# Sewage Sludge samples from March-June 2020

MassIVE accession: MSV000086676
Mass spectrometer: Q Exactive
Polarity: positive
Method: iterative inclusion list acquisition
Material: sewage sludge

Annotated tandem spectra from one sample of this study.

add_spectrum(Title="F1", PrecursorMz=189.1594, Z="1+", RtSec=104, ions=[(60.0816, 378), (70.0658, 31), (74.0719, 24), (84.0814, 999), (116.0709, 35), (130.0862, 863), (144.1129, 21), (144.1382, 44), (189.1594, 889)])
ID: The ion is C9H21N2O2+. Likely class: Carboxylic acids and derivatives.
Fragment ions: 189.1594 precursor; 144.1382 C8H18NO+ (CH3NO lost); 130.0862 C6H12NO2+ (C3H9N lost); 84.0814 C5H10N+; 60.0816 C3H10N+

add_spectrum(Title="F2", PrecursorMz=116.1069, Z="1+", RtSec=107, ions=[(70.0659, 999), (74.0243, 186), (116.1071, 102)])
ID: The ion is C6H14NO+. Another ion of the same compound would help confirm this.
Fragment ions: 116.1071 precursor; 70.0659 C4H8N+ (C2H6O lost)

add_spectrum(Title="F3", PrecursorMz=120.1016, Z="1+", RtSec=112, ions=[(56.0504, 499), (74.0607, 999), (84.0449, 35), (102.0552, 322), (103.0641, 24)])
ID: Likely formula C5H13NO2 ([M+H]+, ion C5H14NO2+).
Possible structures for C5H13NO2 [M+H]+ (probability): 2-(ethylamino)propane-1,1-diol, CCNC(C)C(O)O, p=0.35; none of these, p=0.65
Fragment ions: 74.0607 C3H8NO+ (C2H6O lost); 56.0504 C3H6N+ (C2H8O2 lost)

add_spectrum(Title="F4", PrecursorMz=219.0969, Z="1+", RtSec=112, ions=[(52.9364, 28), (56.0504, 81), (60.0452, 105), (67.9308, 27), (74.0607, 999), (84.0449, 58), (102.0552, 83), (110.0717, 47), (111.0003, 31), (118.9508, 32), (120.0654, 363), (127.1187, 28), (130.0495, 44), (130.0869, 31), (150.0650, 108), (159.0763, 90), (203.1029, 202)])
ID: Likely formula C8H14N2O5 ([M+H]+, ion C8H15N2O5+). Likely class: Carboxylic acids and derivatives.
Fragment ions: 159.0763 C6H11N2O3+ (C2H4O2 lost); 130.0495 C5H8NO3+ (C3H7NO2 lost); 120.0654 C4H10NO3+ (C4H5NO2 lost); 102.0552 C4H8NO2+; 84.0449 C4H6NO+; 74.0607 C3H8NO+; 60.0452 C2H6NO+; 56.0504 C3H6N+

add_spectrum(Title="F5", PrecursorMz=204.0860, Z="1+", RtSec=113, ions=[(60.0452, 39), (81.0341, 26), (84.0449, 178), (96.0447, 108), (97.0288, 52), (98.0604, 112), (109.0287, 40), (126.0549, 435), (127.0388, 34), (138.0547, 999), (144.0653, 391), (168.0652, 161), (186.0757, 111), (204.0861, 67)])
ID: [M+H-H2O]+ of N-acetylglucosamine (C8H15NO6); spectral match. CC(O)=NC1C(O)OC(CO)C(O)C1O Could also be N-Acetyl-D-Mannosamine (CC(=O)NC(C=O)C(O)C(O)C(O)CO).
Fragment ions: 204.0861 precursor; 186.0757 C8H12NO4+ (H2O lost); 168.0652 C8H10NO3+ (2 H2O lost); 144.0653 C6H10NO3+ (C2H4O2 lost); 138.0547 C7H8NO2+ (CH6O3 lost); 127.0388 C6H7O3+ (C2H7NO2 lost); 126.0549 C6H8NO2+ (C2H6O3 lost); 109.0287 C6H5O2+ (C2H9NO3 lost); 98.0604 C5H8NO+; 97.0288 C5H5O2+; 96.0447 C5H6NO+; 84.0449 C4H6NO+; 81.0341 C5H5O+; 60.0452 C2H6NO+

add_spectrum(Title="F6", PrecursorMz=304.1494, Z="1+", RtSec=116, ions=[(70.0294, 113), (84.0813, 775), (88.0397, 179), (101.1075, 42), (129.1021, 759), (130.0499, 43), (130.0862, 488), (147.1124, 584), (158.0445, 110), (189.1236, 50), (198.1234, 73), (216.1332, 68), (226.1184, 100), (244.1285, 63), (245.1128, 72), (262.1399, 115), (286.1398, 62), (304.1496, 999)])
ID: Likely formula C12H21N3O6 ([M+H]+, ion C12H22N3O6+).
Fragment ions: 304.1496 precursor; 286.1398 C12H20N3O5+ (H2O lost); 262.1399 C10H20N3O5+ (C2H2O lost); 245.1128 C10H17N2O5+ (C2H5NO lost); 226.1184 C10H16N3O3+ (C2H6O3 lost); 198.1234 C9H16N3O2+; 189.1236 C8H17N2O3+; 158.0445 C6H8NO4+; 147.1124 C6H15N2O2+; 130.0862 C6H12NO2+; 130.0499 C5H8NO3+; 129.1021 C6H13N2O+; 101.1075 C5H13N2+; 88.0397 C3H6NO2+; 84.0813 C5H10N+; 70.0294 C3H4NO+

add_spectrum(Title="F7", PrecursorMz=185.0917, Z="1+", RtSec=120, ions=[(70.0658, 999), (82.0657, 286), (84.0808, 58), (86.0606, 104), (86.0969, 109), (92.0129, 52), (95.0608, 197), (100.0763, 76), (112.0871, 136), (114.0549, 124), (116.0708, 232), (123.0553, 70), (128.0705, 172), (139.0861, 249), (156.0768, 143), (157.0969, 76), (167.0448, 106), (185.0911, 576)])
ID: The ion is C8H13N2O3+.
Possible structures for C8H12N2O3 [M+H]+ (probability): C=NCC(=O)N1CCCC1C(=O)O (in silico), p=0.16; none of these, p=0.84
Fragment ions: 185.0911 precursor; 157.0969 C7H13N2O2+ (CO lost); 139.0861 C7H11N2O+ (CH2O2 lost); 128.0705 C6H10NO2+ (C2H3NO lost); 123.0553 C6H7N2O+ (C2H6O2 lost); 116.0708 C5H10NO2+ (C3H3NO lost); 114.0549 C5H8NO2+ (C3H5NO lost); 100.0763 C5H10NO+ (C3H3NO2 lost); 95.0608 C5H7N2+ (C3H6O3 lost); 86.0969 C5H12N+ (C3HNO3 lost); 86.0606 C4H8NO+ (C4H5NO2 lost); 84.0808 C5H10N+; 82.0657 C5H8N+; 70.0658 C4H8N+

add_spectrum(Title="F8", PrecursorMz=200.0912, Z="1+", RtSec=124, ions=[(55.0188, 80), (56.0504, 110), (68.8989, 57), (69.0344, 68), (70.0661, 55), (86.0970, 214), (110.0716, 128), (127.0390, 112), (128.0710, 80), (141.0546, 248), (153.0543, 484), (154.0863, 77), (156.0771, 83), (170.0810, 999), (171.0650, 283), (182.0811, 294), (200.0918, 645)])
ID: The ion is C9H14NO4+.
Fragment ions: 200.0918 precursor; 182.0811 C9H12NO3+ (H2O lost); 171.0650 C8H11O4+ (CH3N lost); 170.0810 C8H12NO3+ (CH2O lost); 154.0863 C8H12NO2+ (CH2O2 lost); 153.0543 C8H9O3+ (CH5NO lost); 141.0546 C7H9O3+ (C2H5NO lost); 128.0710 C6H10NO2+ (C3H4O2 lost); 127.0390 C6H7O3+ (C3H7NO lost); 86.0970 C5H12N+; 70.0661 C4H8N+; 69.0344 C4H5O+; 56.0504 C3H6N+; 55.0188 C3H3O+

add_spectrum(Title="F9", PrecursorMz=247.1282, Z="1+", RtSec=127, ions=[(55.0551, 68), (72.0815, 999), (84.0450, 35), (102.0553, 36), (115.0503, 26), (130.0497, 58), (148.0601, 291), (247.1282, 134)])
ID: [M+H]+ of Val-Glu (C10H18N2O5); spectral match. CC(C)C(N)C(=O)NC(CCC(=O)O)C(=O)O.
Fragment ions: 247.1282 precursor; 148.0601 C5H10NO4+ (*NC(CCC(=O)O)C(=O)O); 130.0497 C5H8NO3+; 102.0553 C4H8NO2+; 84.0450 C4H6NO+; 72.0815 C4H10N+ valine immonium; 55.0551 C4H7+

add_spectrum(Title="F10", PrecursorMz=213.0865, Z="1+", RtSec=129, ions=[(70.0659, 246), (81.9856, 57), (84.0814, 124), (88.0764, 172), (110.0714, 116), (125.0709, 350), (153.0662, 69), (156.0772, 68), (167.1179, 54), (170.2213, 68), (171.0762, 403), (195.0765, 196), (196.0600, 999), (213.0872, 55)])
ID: The ion is C9H13N2O4+.
Possible structures for C9H12N2O4 [M+H]+ (probability): 2-amino-5-(2,5-dioxopyrrol-1-yl)pentanoic acid, NC(CCCN1C(=O)C=CC1=O)C(=O)O, p=0.30; none of these, p=0.70
Fragment ions: 213.0872 precursor; 196.0600 C9H10NO4+ (NH3 lost); 195.0765 C9H11N2O3+ (H2O lost); 171.0762 C7H11N2O3+ (C2H2O lost); 153.0662 C7H9N2O2+ (C2H4O2 lost); 125.0709 C6H9N2O+ (C3H4O3 lost); 88.0764 C4H10NO+; 84.0814 C5H10N+; 70.0659 C4H8N+

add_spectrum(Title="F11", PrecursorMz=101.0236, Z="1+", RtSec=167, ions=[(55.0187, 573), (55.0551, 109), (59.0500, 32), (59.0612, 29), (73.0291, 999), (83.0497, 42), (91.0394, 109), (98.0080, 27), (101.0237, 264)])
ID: The ion is C4H5O3+.
Possible structures for C4H6O4 [M+H-H2O]+ (probability): Succinic acid, O=C(O)CCC(=O)O, p=0.30; Methylmalonic acid, CC(C(=O)O)C(=O)O, p=0.06; none of these, p=0.64
Fragment ions: 101.0237 precursor; 73.0291 C3H5O2+ (CO lost); 55.0187 C3H3O+ (CH2O2 lost)

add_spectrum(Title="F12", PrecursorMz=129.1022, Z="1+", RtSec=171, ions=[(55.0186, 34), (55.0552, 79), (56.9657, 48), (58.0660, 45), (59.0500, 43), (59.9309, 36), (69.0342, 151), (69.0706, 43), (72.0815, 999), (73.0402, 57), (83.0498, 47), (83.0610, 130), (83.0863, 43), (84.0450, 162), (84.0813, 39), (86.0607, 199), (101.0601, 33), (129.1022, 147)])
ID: The ion is C6H13N2O+. Likely class: Carboxylic acids and derivatives. May be an in-source fragment.
Fragment ions: 129.1022 precursor; 86.0607 C4H8NO+ (C2H5N lost); 84.0450 C4H6NO+ (C2H7N lost); 83.0610 C4H7N2+ (C2H6O lost); 83.0498 C5H7O+ (CH6N2 lost); 73.0402 C2H5N2O+ (C4H8 lost); 72.0815 C4H10N+ (C2H3NO lost); 69.0706 C5H9+ (CH4N2O lost); 69.0342 C4H5O+ (C2H8N2 lost); 59.0500 C3H7O+ (C3H6N2 lost); 58.0660 C3H8N+ (C3H5NO lost); 55.0552 C4H7+ (C2H6N2O lost)

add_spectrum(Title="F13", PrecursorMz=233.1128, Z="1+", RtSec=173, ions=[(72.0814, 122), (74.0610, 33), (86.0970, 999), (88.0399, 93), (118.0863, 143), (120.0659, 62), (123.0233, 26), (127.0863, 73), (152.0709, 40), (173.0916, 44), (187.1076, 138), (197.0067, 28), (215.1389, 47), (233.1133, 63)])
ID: Likely formula C9H16N2O5 ([M+H]+, ion C9H17N2O5+).
Possible structures for C9H16N2O5 [M+H]+ (probability): Aspartyl-Valine, CC(C)C(NC(=O)C(N)CC(=O)O)C(=O)O, p=0.18; none of these, p=0.82
Fragment ions: 233.1133 precursor; 187.1076 C8H15N2O3+ (CH2O2 lost); 173.0916 C7H13N2O3+ (C2H4O2 lost); 152.0709 C8H10NO2+ (CH7NO3 lost); 127.0863 C6H11N2O+; 120.0659 C4H10NO3+; 118.0863 C5H12NO2+; 88.0399 C3H6NO2+; 86.0970 C5H12N+; 72.0814 C4H10N+

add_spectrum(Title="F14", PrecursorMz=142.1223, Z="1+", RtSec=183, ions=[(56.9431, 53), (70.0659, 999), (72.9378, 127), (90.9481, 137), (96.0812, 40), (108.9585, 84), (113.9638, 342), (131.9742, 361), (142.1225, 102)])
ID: The ion is C8H16NO+.
Fragment ions: 142.1225 precursor; 70.0659 C4H8N+ (C4H8O lost)

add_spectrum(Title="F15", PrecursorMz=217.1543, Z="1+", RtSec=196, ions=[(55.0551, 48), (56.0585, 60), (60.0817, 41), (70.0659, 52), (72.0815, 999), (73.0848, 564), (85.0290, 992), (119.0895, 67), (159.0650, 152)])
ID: Likely formula C10H20N2O3 ([M+H]+, ion C10H21N2O3+).
Possible structures for C10H20N2O3 [M+H]+ (probability): Valylvaline, CC(C)C(N)C(=O)NC(C(=O)O)C(C)C, p=0.21; 2-(2-aminopentanoylamino)-3-methylbutanoic acid, CCCC(N)C(=O)NC(C(=O)O)C(C)C, p=0.03; none of these, p=0.76
Fragment ions: 85.0290 C4H5O2+; 72.0815 C4H10N+; 70.0659 C4H8N+; 60.0817 C3H10N+; 55.0551 C4H7+

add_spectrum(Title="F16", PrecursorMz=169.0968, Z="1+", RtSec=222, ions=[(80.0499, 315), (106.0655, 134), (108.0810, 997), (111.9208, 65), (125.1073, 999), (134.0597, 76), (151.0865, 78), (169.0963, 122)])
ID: The ion is C8H13N2O2+.
Fragment ions: 169.0963 precursor; 151.0865 C8H11N2O+ (H2O lost); 134.0597 C8H8NO+ (H2O + NH3 lost); 125.1073 C7H13N2+ (CO2 lost); 108.0810 C7H10N+ (CH3NO2 lost); 106.0655 C7H8N+ (CH5NO2 lost); 80.0499 C5H6N+ (C3H7NO2 lost)

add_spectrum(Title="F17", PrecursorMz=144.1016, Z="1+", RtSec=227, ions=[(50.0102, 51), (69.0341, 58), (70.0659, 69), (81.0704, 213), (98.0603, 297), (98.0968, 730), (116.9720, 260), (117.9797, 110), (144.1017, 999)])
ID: The ion is C7H14NO2+. Likely class: Carboxylic acids and derivatives.
Fragment ions: 144.1017 precursor; 98.0968 C6H12N+ (CH2O2 lost); 98.0603 C5H8NO+ (C2H6O lost); 81.0704 C6H9+ (CH5NO2 lost); 70.0659 C4H8N+ (C3H6O2 lost); 69.0341 C4H5O+ (C3H9NO lost)

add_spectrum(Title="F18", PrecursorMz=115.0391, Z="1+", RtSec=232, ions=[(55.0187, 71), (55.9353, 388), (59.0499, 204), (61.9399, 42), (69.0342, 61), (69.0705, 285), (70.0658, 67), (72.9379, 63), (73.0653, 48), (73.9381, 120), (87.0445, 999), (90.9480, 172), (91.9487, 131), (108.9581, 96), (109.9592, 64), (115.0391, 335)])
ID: The ion is C5H7O3+. May be an in-source fragment.
Fragment ions: 115.0391 precursor; 87.0445 C4H7O2+ (CO lost); 69.0342 C4H5O+ (CH2O2 lost); 59.0499 C3H7O+ (C2O2 lost); 55.0187 C3H3O+ (C2H4O2 lost)

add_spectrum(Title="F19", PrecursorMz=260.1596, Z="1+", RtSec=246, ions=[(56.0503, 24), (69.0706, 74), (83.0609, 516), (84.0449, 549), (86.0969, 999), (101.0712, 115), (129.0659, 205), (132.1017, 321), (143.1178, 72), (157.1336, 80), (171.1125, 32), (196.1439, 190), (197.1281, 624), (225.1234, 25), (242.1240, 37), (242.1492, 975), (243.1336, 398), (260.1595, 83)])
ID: Likely formula C11H21N3O4 ([M+H]+, ion C11H22N3O4+).
Possible structures for C11H21N3O4 [M+H]+ (probability): Gln-Ile, CCC(C)C(NC(=O)C(N)CCC(N)=O)C(=O)O, p=0.10; Gln-Leu, CC(C)CC(NC(=O)C(N)CCC(N)=O)C(=O)O, p=0.06; none of these, p=0.84
Fragment ions: 260.1595 precursor; 243.1336 C11H19N2O4+ (NH3 lost); 197.1281 C10H17N2O2+ (CH5NO2 lost); 196.1439 C10H18N3O+ (CH2O2 + H2O lost); 157.1336 C8H17N2O+; 143.1178 C7H15N2O+; 132.1017 C6H14NO2+; 129.0659 C5H9N2O2+; 101.0712 C4H9N2O+; 86.0969 C5H12N+; 84.0449 C4H6NO+; 83.0609 C4H7N2+; 69.0706 C5H9+

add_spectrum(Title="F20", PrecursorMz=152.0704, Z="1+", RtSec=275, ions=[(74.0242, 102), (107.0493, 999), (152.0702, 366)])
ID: The ion is C8H10NO2+. May be an in-source fragment.
Fragment ions: 152.0702 precursor; 107.0493 C7H7O+ (CH3NO lost); 74.0242 C2H4NO2+ (C6H6 lost)
